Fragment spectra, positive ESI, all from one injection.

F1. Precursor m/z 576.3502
strong (>30%): 110.0716 [C5H8N3+] 183.1498 [C10H19N2O+] 211.1447 [C11H19N2O2+] 223.1557 [C11H19N4O+] 251.1510 [C12H19N4O2+] 576.3513 [C28H46N7O6+ (precursor)]
medium (5-30%): 70.0651 [C4H8N+] 116.0709 [C5H10NO2+] 178.1343 [C10H16N3+] 326.2083
Call: Likely formula C28H45N7O6 ([M+H]+, ion C28H46N7O6+). Retention 275 s.
Ranked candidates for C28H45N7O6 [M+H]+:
  CC(C)CC(NC(=O)C1CCCN1C(=O)C(CC(C)C)NC(=O)C(N)Cc1cnc[nH]1)C(=O)N1CCCC1C(=O)O 30%
  CC(C)CC(N)C(=O)NC(Cc1cnc[nH]1)C(=O)N1CCCC1C(=O)NC(CC(C)C)C(=O)N1CCCC1C(=O)O (in silico) 4%
  none of these 66%

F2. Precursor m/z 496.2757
strong (>30%): 70.0651 [C4H8N+] 183.1496 [C10H19N2O+] 351.2036 [C17H27N4O4+ (C6H11NO3 lost)] 379.1983 [C18H27N4O5+ (C5H11NO2 lost)] 496.2764 [C23H38N5O7+ (precursor)]
medium (5-30%): 183.0767 [C8H11N2O3+] 266.1136 [C12H16N3O4+] 352.2046 380.1986 [C22H26N3O3+ (CH12N2O4 lost)] 478.2657 [C23H36N5O6+ (H2O lost)]
Call: Likely formula C23H37N5O7 ([M+H]+, ion C23H38N5O7+). Class: Polypeptides. Retention 288 s.
Ranked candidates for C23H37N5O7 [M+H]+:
  CCC(C)C(NC(=O)C1CCCN1C(=O)CNC(=O)C1CCC(=O)N1)C(=O)NC(C(=O)O)C(C)C (in silico) 8%
  CC(C)CC(NC(=O)C1CCCN1C(=O)CNC(=O)C1CCC(=O)N1)C(=O)NC(C(=O)O)C(C)C (in silico) 6%
  none of these 86%

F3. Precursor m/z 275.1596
strong (>30%): 86.0596 [C4H8NO+ (C8H15NO4 lost)] 112.0390 [C5H6NO2+ (C7H17NO3 lost)] 114.0549 [C5H8NO2+ (C7H15NO3 lost)] 131.0812 [C5H11N2O2+ (C7H12O3 lost)] 144.0652 [C6H10NO3+ (C6H13NO2 lost)] 159.0759 [C6H11N2O3+ (C6H12O2 lost)] 177.0864 [C6H13N2O4+ (C6H10O lost)]
medium (5-30%): 162.0755 [C6H12NO4+ (C6H11NO lost)] 258.1333 [C12H20NO5+ (NH3 lost)] 275.1582 [C12H23N2O5+ (precursor)]
Call: Likely formula C12H22N2O5 ([M+H]+, ion C12H23N2O5+). Retention 291 s.

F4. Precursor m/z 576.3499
strong (>30%): 110.0712 [C5H8N3+] 183.1492 [C10H19N2O+] 223.1557 [C11H19N4O+] 251.1504 [C12H19N4O2+] 576.3504 [C28H46N7O6+ (precursor)]
medium (5-30%): 70.0650 [C4H8N+] 116.0707 [C5H10NO2+] 178.1340 [C10H16N3+] 211.1443 [C11H19N2O2+] 326.2077
Call: Likely formula C28H45N7O6 ([M+H]+, ion C28H46N7O6+). Class: Polypeptides. Retention 282 s.
Ranked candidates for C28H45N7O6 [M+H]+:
  CC(C)CC(NC(=O)C1CCCN1C(=O)C(CC(C)C)NC(=O)C(N)Cc1cnc[nH]1)C(=O)N1CCCC1C(=O)O 30%
  CC(C)CC(N)C(=O)NC(Cc1cnc[nH]1)C(=O)N1CCCC1C(=O)NC(CC(C)C)C(=O)N1CCCC1C(=O)O (in silico) 4%
  none of these 66%

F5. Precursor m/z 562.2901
strong (>30%): 229.1550 [C11H21N2O3+]
medium (5-30%): 70.0652 [C4H8N+] 104.0530 [C4H10NS+] 130.0864 [C6H12NO2+] 175.1080 [C7H15N2O3+] 185.0925 [C8H13N2O3+] 203.1031 [C8H15N2O4+] 230.1582 360.1959 [C16H30N3O4S+] 562.2915 [C24H44N5O8S+ (precursor)]
Call: Likely formula C24H43N5O8S ([M+H]+, ion C24H44N5O8S+). Retention 275 s.
Ranked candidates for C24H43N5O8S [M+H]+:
  CSCCC(NC(=O)C(NC(=O)C(N)C(C)O)C(C)O)C(=O)N1CCCC1C(=O)NC(CC(C)C)C(=O)O (in silico) 7%
  CCC(C)C(NC(=O)C1CCCN1C(=O)C(CCSC)NC(=O)C(NC(=O)C(N)C(C)O)C(C)O)C(=O)O (in silico) 5%
  none of these 88%

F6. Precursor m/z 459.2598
strong (>30%): 70.0649 [C4H8N+] 169.1331 [C9H17N2O+] 197.1282 [C10H17N2O2+] 263.1396 [C14H19N2O3+ (C10H16N2O2 lost)] 360.1917 [C19H26N3O4+ (C5H9NO lost)] 459.2601 [C24H35N4O5+ (precursor)]
medium (5-30%): 72.0807 [C4H10N+] 98.0602 [C5H8NO+] 126.0553 [C6H8NO2+] 264.1426
Call: Likely formula C24H34N4O5 ([M+H]+, ion C24H35N4O5+). Retention 300 s.
Ranked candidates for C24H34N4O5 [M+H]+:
  CC(C)C(N)C(=O)N1CCCC1C(=O)N1CCCC1C(=O)NC(Cc1ccccc1)C(=O)O (in silico) 22%
  none of these 78%

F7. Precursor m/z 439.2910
strong (>30%): 70.0650 [C4H8N+] 211.1438 [C11H19N2O2+] 229.1548 [C11H21N2O3+] 326.2075 [C16H28N3O4+ (C6H11NO lost)] 439.2907 [C22H39N4O5+ (precursor)]
medium (5-30%): 86.0963 [C5H12N+] 98.0602 [C5H8NO+] 126.0550 [C6H8NO2+] 183.1489 [C10H19N2O+] 230.1575
Call: Likely formula C22H38N4O5 ([M+H]+, ion C22H39N4O5+). Retention 277 s.
Ranked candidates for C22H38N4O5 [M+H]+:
  CC(C)CC(N)C(=O)N1CCCC1C(=O)N1CCCC1C(=O)NC(CC(C)C)C(=O)O 4%
  CCC(C)C(NC(=O)C1CCCN1C(=O)C1CCCN1C(=O)C(N)CC(C)C)C(=O)O (in silico) 4%
  CCC(C)C(N)C(=O)N1CCCC1C(=O)N1CCCC1C(=O)NC(C(=O)O)C(C)CC (in silico) 3%
  CCC(C)C(N)C(=O)N1CCCC1C(=O)N1CCCC1C(=O)NC(CC(C)C)C(=O)O (in silico) 3%
  none of these 86%

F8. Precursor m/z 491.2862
strong (>30%): 70.0652 [C4H8N+] 229.1547 [C11H21N2O3+]
medium (5-30%): 72.0812 [C4H10N+] 136.0757 [C8H10NO+] 230.1580 263.1390 [C14H19N2O3+]
weak (<5%): 86.0962 120.0803 [C8H10N+] 199.1071 235.1447 [C13H19N2O2+]
Call: The ion is C25H39N4O6+. Retention 280 s.

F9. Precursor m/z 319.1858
strong (>30%): 86.0600 [C4H8NO+] 114.0549 [C5H8NO2+] 131.0815 [C5H11N2O2+ (C9H16O4 lost)] 159.0764 [C6H11N2O3+ (C8H16O3 lost)] 177.0869 [C6H13N2O4+ (C8H14O2 lost)] 301.1755 [C14H25N2O5+ (H2O lost)] 319.1862 [C14H27N2O6+ (precursor)]
medium (5-30%): 70.0650 [C4H8N+] 97.1009 [C7H13+] 116.0704 [C5H10NO2+]
Call: Likely formula C14H26N2O6 ([M+H]+, ion C14H27N2O6+). Retention 303 s.

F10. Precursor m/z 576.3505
strong (>30%): 110.0710 [C5H8N3+] 183.1488 [C10H19N2O+] 223.1549 251.1498 576.3490 [C28H46N7O6+ (precursor)]
medium (5-30%): 70.0649 [C4H8N+] 116.0702 [C5H10NO2+] 178.1337 [C10H16N3+] 211.1437 [C11H19N2O2+] 326.2065 [C16H28N3O4+]
Call: Likely formula C28H45N7O6 ([M+H]+, ion C28H46N7O6+). Class: Polypeptides. Retention 273 s.
Ranked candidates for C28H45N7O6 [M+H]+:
  CC(C)CC(NC(=O)C1CCCN1C(=O)C(CC(C)C)NC(=O)C(N)Cc1cnc[nH]1)C(=O)N1CCCC1C(=O)O 30%
  CC(C)CC(N)C(=O)NC(Cc1cnc[nH]1)C(=O)N1CCCC1C(=O)NC(CC(C)C)C(=O)N1CCCC1C(=O)O (in silico) 4%
  none of these 66%

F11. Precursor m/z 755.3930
strong (>30%): 212.1028 [C9H14N3O3+] 229.1544 [C11H21N2O3+] 755.3924 [C33H55N8O12+ (precursor)]
medium (5-30%): 70.0650 [C4H8N+] 86.0964 [C5H12N+] 167.0816 [C8H11N2O2+] 184.1080 [C8H14N3O2+] 230.1577 309.1469 440.2501
Call: Likely formula C33H54N8O12 ([M+H]+, ion C33H55N8O12+). Retention 303 s.

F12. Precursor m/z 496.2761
strong (>30%): 70.0649 [C4H8N+] 183.1490 [C10H19N2O+] 351.2020 [C17H27N4O4+ (C6H11NO3 lost)] 379.1967 [C18H27N4O5+ (C5H11NO2 lost)]
medium (5-30%): 183.0761 [C8H11N2O3+] 266.1140 [C12H16N3O4+] 352.2049 380.1999 478.2655 [C23H36N5O6+ (H2O lost)] 496.2759 [C23H38N5O7+ (precursor)]
Call: Likely formula C23H37N5O7 ([M+H]+, ion C23H38N5O7+). Class: Polypeptides. Retention 289 s.
Ranked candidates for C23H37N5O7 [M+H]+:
  CCC(C)C(NC(=O)C1CCCN1C(=O)CNC(=O)C1CCC(=O)N1)C(=O)NC(C(=O)O)C(C)C (in silico) 8%
  CC(C)CC(NC(=O)C1CCCN1C(=O)CNC(=O)C1CCC(=O)N1)C(=O)NC(C(=O)O)C(C)C (in silico) 6%
  none of these 86%

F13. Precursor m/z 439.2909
strong (>30%): 70.0650 [C4H8N+] 86.0964 [C5H12N+] 211.1441 [C11H19N2O2+] 229.1547 [C11H21N2O3+] 326.2076 [C16H28N3O4+ (C6H11NO lost)] 439.2917 [C22H39N4O5+ (precursor)]
medium (5-30%): 98.0601 [C5H8NO+] 126.0544 [C6H8NO2+] 183.1490 [C10H19N2O+] 230.1577
Call: Likely formula C22H38N4O5 ([M+H]+, ion C22H39N4O5+). Retention 279 s.
Ranked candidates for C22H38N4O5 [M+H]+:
  CC(C)CC(N)C(=O)N1CCCC1C(=O)N1CCCC1C(=O)NC(CC(C)C)C(=O)O 4%
  CCC(C)C(NC(=O)C1CCCN1C(=O)C1CCCN1C(=O)C(N)CC(C)C)C(=O)O (in silico) 4%
  CCC(C)C(N)C(=O)N1CCCC1C(=O)N1CCCC1C(=O)NC(C(=O)O)C(C)CC (in silico) 3%
  CCC(C)C(N)C(=O)N1CCCC1C(=O)N1CCCC1C(=O)NC(CC(C)C)C(=O)O (in silico) 3%
  none of these 86%

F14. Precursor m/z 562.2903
strong (>30%): 229.1542 [C11H21N2O3+]
medium (5-30%): 70.0651 [C4H8N+] 104.0526 [C4H10NS+] 130.0859 [C6H12NO2+] 175.1073 [C7H15N2O3+] 185.0916 [C8H13N2O3+] 203.1021 [C8H15N2O4+] 230.1572 360.1947 [C16H30N3O4S+] 562.2897 [C24H44N5O8S+ (precursor)]
Call: Likely formula C24H43N5O8S ([M+H]+, ion C24H44N5O8S+). Retention 272 s.
Ranked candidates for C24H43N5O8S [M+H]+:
  CSCCC(NC(=O)C(NC(=O)C(N)C(C)O)C(C)O)C(=O)N1CCCC1C(=O)NC(CC(C)C)C(=O)O (in silico) 7%
  CCC(C)C(NC(=O)C1CCCN1C(=O)C(CCSC)NC(=O)C(NC(=O)C(N)C(C)O)C(C)O)C(=O)O (in silico) 5%
  none of these 88%

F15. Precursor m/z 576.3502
strong (>30%): 110.0711 [C5H8N3+] 183.1491 [C10H19N2O+] 223.1555 [C11H19N4O+] 251.1505 [C12H19N4O2+] 576.3500 [C28H46N7O6+ (precursor)]
medium (5-30%): 70.0649 [C4H8N+] 116.0704 [C5H10NO2+] 178.1337 [C10H16N3+] 211.1442 [C11H19N2O2+] 326.2073
Call: Likely formula C28H45N7O6 ([M+H]+, ion C28H46N7O6+). Retention 279 s.
Ranked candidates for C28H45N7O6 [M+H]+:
  CC(C)CC(NC(=O)C1CCCN1C(=O)C(CC(C)C)NC(=O)C(N)Cc1cnc[nH]1)C(=O)N1CCCC1C(=O)O 30%
  CC(C)CC(N)C(=O)NC(Cc1cnc[nH]1)C(=O)N1CCCC1C(=O)NC(CC(C)C)C(=O)N1CCCC1C(=O)O (in silico) 4%
  none of these 66%

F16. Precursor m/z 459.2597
strong (>30%): 70.0652 [C4H8N+] 197.1286 [C10H17N2O2+] 263.1393 [C14H19N2O3+ (C10H16N2O2 lost)] 360.1920 [C19H26N3O4+ (C5H9NO lost)] 459.2604 [C24H35N4O5+ (precursor)]
medium (5-30%): 72.0807 [C4H10N+] 98.0600 [C5H8NO+] 126.0549 [C6H8NO2+] 169.1338 [C9H17N2O+] 361.1956
Call: Likely formula C24H34N4O5 ([M+H]+, ion C24H35N4O5+). Retention 286 s.
Ranked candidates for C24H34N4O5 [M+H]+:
  CC(C)C(N)C(=O)N1CCCC1C(=O)N1CCCC1C(=O)NC(Cc1ccccc1)C(=O)O (in silico) 22%
  none of these 78%

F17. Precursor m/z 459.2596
strong (>30%): 70.0652 [C4H8N+] 197.1286 [C10H17N2O2+] 263.1394 [C14H19N2O3+ (C10H16N2O2 lost)] 360.1923 [C19H26N3O4+ (C5H9NO lost)] 459.2603 [C24H35N4O5+ (precursor)]
medium (5-30%): 72.0808 [C4H10N+] 98.0602 [C5H8NO+] 126.0552 [C6H8NO2+] 169.1338 [C9H17N2O+] 264.1433
Call: Likely formula C24H34N4O5 ([M+H]+, ion C24H35N4O5+). Retention 284 s.
Ranked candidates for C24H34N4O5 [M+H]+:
  CC(C)C(N)C(=O)N1CCCC1C(=O)N1CCCC1C(=O)NC(Cc1ccccc1)C(=O)O (in silico) 22%
  none of these 78%

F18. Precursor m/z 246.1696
strong (>30%): 86.0600 [C4H8NO+ (C8H16O3 lost)]
medium (5-30%): 87.0445 [C4H7O2+ (C8H17NO2 lost)] 87.0626 104.0710 [C4H10NO2+ (C8H14O2 lost)] 112.0387 [C5H6NO2+ (C7H18O2 lost)] 125.0960 [C8H13O+ (C4H11NO3 lost)] 150.0759 210.1501 228.1592 [C12H22NO3+ (H2O lost)] 246.1702 [C12H24NO4+ (precursor)]
Call: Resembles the [M+H]+ spectrum of 3-hydroxytetradecanoyl GABA (CCCCCCCCCCCC(O)CC(=O)NCCCC(=O)O, m/z 330.2639); the precursor differs by -C6H12. 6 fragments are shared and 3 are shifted. Formula C12H23NO4, [M+H]+. Suggests C6H12 fewer (shorter chain). The link is tentative. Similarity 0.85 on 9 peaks. Retention 303 s.

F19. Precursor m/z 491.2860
strong (>30%): 229.1545 [C11H21N2O3+]
medium (5-30%): 70.0651 [C4H8N+] 136.0757 [C8H10NO+] 230.1575 263.1389 [C14H19N2O3+]
weak (<5%): 72.0808 137.0787 235.1451 [C13H19N2O2+] 245.1286 491.2846 [C25H39N4O6+ (precursor)]
Call: The ion is C25H39N4O6+. Retention 278 s.

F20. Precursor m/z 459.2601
strong (>30%): 70.0650 [C4H8N+] 169.1337 [C9H17N2O+] 197.1284 [C10H17N2O2+] 263.1389 [C14H19N2O3+ (C10H16N2O2 lost)] 360.1909 [C19H26N3O4+ (C5H9NO lost)] 459.2588 [C24H35N4O5+ (precursor)]
medium (5-30%): 72.0808 [C4H10N+] 98.0599 [C5H8NO+] 126.0556 [C6H8NO2+] 264.1400
Call: Likely formula C24H34N4O5 ([M+H]+, ion C24H35N4O5+). Retention 299 s.
Ranked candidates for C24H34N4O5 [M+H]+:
  CC(C)C(N)C(=O)N1CCCC1C(=O)N1CCCC1C(=O)NC(Cc1ccccc1)C(=O)O (in silico) 22%
  none of these 78%

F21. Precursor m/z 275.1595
strong (>30%): 86.0598 [C4H8NO+ (C8H15NO4 lost)] 114.0549 [C5H8NO2+ (C7H15NO3 lost)] 131.0816 [C5H11N2O2+ (C7H12O3 lost)] 144.0654 [C6H10NO3+ (C6H13NO2 lost)] 159.0766 [C6H11N2O3+ (C6H12O2 lost)] 177.0869 [C6H13N2O4+ (C6H10O lost)]
medium (5-30%): 68.0494 [C4H6N+] 112.0392 [C5H6NO2+ (C7H17NO3 lost)] 116.0708 [C5H10NO2+ (C7H13NO3 lost)] 275.1612 [C12H23N2O5+ (precursor)]
Call: Likely formula C12H22N2O5 ([M+H]+, ion C12H23N2O5+). Retention 293 s.

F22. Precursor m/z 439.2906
strong (>30%): 70.0652 [C4H8N+] 183.1491 [C10H19N2O+] 211.1441 [C11H19N2O2+] 229.1550 [C11H21N2O3+] 326.2075 [C16H28N3O4+ (C6H11NO lost)] 439.2919 [C22H39N4O5+ (precursor)]
medium (5-30%): 86.0965 [C5H12N+] 98.0601 [C5H8NO+] 126.0551 [C6H8NO2+] 230.1590
Call: Likely formula C22H38N4O5 ([M+H]+, ion C22H39N4O5+). Class: Polypeptides. Retention 294 s.
Ranked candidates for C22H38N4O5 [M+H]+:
  CC(C)CC(N)C(=O)N1CCCC1C(=O)N1CCCC1C(=O)NC(CC(C)C)C(=O)O 4%
  CCC(C)C(NC(=O)C1CCCN1C(=O)C1CCCN1C(=O)C(N)CC(C)C)C(=O)O (in silico) 4%
  CCC(C)C(N)C(=O)N1CCCC1C(=O)N1CCCC1C(=O)NC(C(=O)O)C(C)CC (in silico) 3%
  CCC(C)C(N)C(=O)N1CCCC1C(=O)N1CCCC1C(=O)NC(CC(C)C)C(=O)O (in silico) 3%
  none of these 86%

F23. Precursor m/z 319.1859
strong (>30%): 86.0598 [C4H8NO+] 114.0547 [C5H8NO2+] 131.0812 [C5H11N2O2+ (C9H16O4 lost)] 159.0760 [C6H11N2O3+ (C8H16O3 lost)] 177.0867 [C6H13N2O4+ (C8H14O2 lost)] 301.1750 [C14H25N2O5+ (H2O lost)] 319.1859 [C14H27N2O6+ (precursor)]
medium (5-30%): 70.0650 [C4H8N+] 97.1013 [C7H13+] 116.0702 [C5H10NO2+]
Call: Likely formula C14H26N2O6 ([M+H]+, ion C14H27N2O6+). Retention 304 s.

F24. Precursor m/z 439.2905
strong (>30%): 70.0651 [C4H8N+] 183.1489 [C10H19N2O+] 211.1440 [C11H19N2O2+] 229.1543 [C11H21N2O3+] 326.2074 [C16H28N3O4+ (C6H11NO lost)] 439.2902 [C22H39N4O5+ (precursor)]
medium (5-30%): 86.0964 [C5H12N+] 98.0609 [C5H8NO+] 126.0546 [C6H8NO2+] 230.1570
Call: Likely formula C22H38N4O5 ([M+H]+, ion C22H39N4O5+). Retention 296 s.
Ranked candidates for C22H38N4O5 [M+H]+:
  CC(C)CC(N)C(=O)N1CCCC1C(=O)N1CCCC1C(=O)NC(CC(C)C)C(=O)O 4%
  CCC(C)C(NC(=O)C1CCCN1C(=O)C1CCCN1C(=O)C(N)CC(C)C)C(=O)O (in silico) 4%
  CCC(C)C(N)C(=O)N1CCCC1C(=O)N1CCCC1C(=O)NC(C(=O)O)C(C)CC (in silico) 3%
  CCC(C)C(N)C(=O)N1CCCC1C(=O)N1CCCC1C(=O)NC(CC(C)C)C(=O)O (in silico) 3%
  none of these 86%

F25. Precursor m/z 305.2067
strong (>30%): 84.0804 [C5H10N+] 100.0754 [C5H10NO+] 163.1078 [C6H15N2O3+ (C8H14O2 lost)] 305.2069 [C14H29N2O5+ (precursor)]
medium (5-30%): 83.0850 [C6H11+] 97.1007 [C7H13+] 128.0700 [C6H10NO2+ (C8H19NO3 lost)] 130.0859 [C6H12NO2+ (C8H17NO3 lost)] 145.0965 [C6H13N2O2+ (C8H16O3 lost)] 287.1960 [C14H27N2O4+ (H2O lost)]
Call: Likely formula C14H28N2O5 ([M+H]+, ion C14H29N2O5+). Retention 276 s.

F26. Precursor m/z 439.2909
strong (>30%): 70.0651 [C4H8N+] 211.1441 [C11H19N2O2+] 229.1547 [C11H21N2O3+] 326.2074 [C16H28N3O4+ (C6H11NO lost)] 439.2911 [C22H39N4O5+ (precursor)]
medium (5-30%): 86.0966 [C5H12N+] 98.0602 [C5H8NO+] 126.0549 [C6H8NO2+] 183.1491 [C10H19N2O+] 230.1580
Call: Likely formula C22H38N4O5 ([M+H]+, ion C22H39N4O5+). Class: Polypeptides. Retention 281 s.
Ranked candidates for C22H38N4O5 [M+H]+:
  CC(C)CC(N)C(=O)N1CCCC1C(=O)N1CCCC1C(=O)NC(CC(C)C)C(=O)O 4%
  CCC(C)C(NC(=O)C1CCCN1C(=O)C1CCCN1C(=O)C(N)CC(C)C)C(=O)O (in silico) 4%
  CCC(C)C(N)C(=O)N1CCCC1C(=O)N1CCCC1C(=O)NC(C(=O)O)C(C)CC (in silico) 3%
  CCC(C)C(N)C(=O)N1CCCC1C(=O)N1CCCC1C(=O)NC(CC(C)C)C(=O)O (in silico) 3%
  none of these 86%

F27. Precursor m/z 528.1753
strong (>30%): 238.0371 291.1443 [C14H19N4O3+] 528.1738 [C22H23FN9O6+ (precursor)]
medium (5-30%): 123.0662 [C5H7N4+] 174.0389 [C6H8NO5+] 175.0473 191.0424 220.0268 292.1479
weak (<5%): 176.0546 [C6H10NO5+]
Call: Ion C22H23FN9O6+; neutral C22H22FN9O6, RDBE 16; structure open. Retention 305 s.

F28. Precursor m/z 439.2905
strong (>30%): 70.0653 [C4H8N+] 183.1492 [C10H19N2O+] 211.1441 [C11H19N2O2+] 229.1547 [C11H21N2O3+] 326.2080 [C16H28N3O4+ (C6H11NO lost)] 439.2917 [C22H39N4O5+ (precursor)]
medium (5-30%): 86.0962 [C5H12N+] 98.0609 [C5H8NO+] 126.0552 [C6H8NO2+] 230.1573
Call: Likely formula C22H38N4O5 ([M+H]+, ion C22H39N4O5+). Retention 295 s.
Ranked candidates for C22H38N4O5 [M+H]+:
  CC(C)CC(N)C(=O)N1CCCC1C(=O)N1CCCC1C(=O)NC(CC(C)C)C(=O)O 4%
  CCC(C)C(NC(=O)C1CCCN1C(=O)C1CCCN1C(=O)C(N)CC(C)C)C(=O)O (in silico) 4%
  CCC(C)C(N)C(=O)N1CCCC1C(=O)N1CCCC1C(=O)NC(C(=O)O)C(C)CC (in silico) 3%
  CCC(C)C(N)C(=O)N1CCCC1C(=O)N1CCCC1C(=O)NC(CC(C)C)C(=O)O (in silico) 3%
  none of these 86%

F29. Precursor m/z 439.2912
strong (>30%): 70.0651 [C4H8N+] 211.1444 [C11H19N2O2+] 229.1553 [C11H21N2O3+] 326.2086 439.2925 [C22H39N4O5+ (precursor)]
medium (5-30%): 86.0966 [C5H12N+] 98.0603 [C5H8NO+] 126.0553 [C6H8NO2+] 183.1499 [C10H19N2O+] 230.1577
Call: Likely formula C22H38N4O5 ([M+H]+, ion C22H39N4O5+). Retention 275 s.
Ranked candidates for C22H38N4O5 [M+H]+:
  CC(C)CC(N)C(=O)N1CCCC1C(=O)N1CCCC1C(=O)NC(CC(C)C)C(=O)O 4%
  CCC(C)C(NC(=O)C1CCCN1C(=O)C1CCCN1C(=O)C(N)CC(C)C)C(=O)O (in silico) 4%
  CCC(C)C(N)C(=O)N1CCCC1C(=O)N1CCCC1C(=O)NC(C(=O)O)C(C)CC (in silico) 3%
  CCC(C)C(N)C(=O)N1CCCC1C(=O)N1CCCC1C(=O)NC(CC(C)C)C(=O)O (in silico) 3%
  none of these 86%

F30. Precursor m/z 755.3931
strong (>30%): 212.1023 [C9H14N3O3+] 229.1540 [C11H21N2O3+] 755.3908
medium (5-30%): 70.0649 [C4H8N+] 86.0961 [C5H12N+] 167.0809 [C8H11N2O2+] 184.1072 [C8H14N3O2+] 195.0757 [C9H11N2O3+] 230.1571 440.2495
Call: Likely formula C33H54N8O12 ([M+H]+, ion C33H55N8O12+). Retention 305 s.

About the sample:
Species: Burkholderia cenocepacia
Instrument: impact II
Preparation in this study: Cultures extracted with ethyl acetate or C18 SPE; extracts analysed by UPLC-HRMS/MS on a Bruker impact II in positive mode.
Strain: K56-2
Genotype: hmgA mutant (pyomelanin-producing)
Extract: C18 SPE
Medium: M9 minimal medium
Method: positive mode, impact II
Data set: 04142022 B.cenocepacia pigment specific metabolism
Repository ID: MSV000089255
